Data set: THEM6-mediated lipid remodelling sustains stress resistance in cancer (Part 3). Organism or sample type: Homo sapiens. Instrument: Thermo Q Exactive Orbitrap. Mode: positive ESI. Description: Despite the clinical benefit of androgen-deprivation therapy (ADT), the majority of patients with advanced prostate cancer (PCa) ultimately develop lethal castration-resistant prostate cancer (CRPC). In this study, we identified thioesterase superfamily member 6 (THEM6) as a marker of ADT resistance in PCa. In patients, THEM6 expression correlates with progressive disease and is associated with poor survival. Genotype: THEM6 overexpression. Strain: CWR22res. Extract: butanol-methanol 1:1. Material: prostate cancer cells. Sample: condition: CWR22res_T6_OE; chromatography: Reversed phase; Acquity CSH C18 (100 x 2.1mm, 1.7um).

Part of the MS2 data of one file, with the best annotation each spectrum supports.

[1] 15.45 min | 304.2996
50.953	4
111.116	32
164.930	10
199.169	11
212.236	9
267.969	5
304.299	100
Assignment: Composition C21H38N+; not identified further.

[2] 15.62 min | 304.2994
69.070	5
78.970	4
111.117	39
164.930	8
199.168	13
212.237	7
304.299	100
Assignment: Composition C21H38N+; not identified further.

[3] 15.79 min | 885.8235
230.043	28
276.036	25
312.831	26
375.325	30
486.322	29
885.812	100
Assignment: Unassigned.
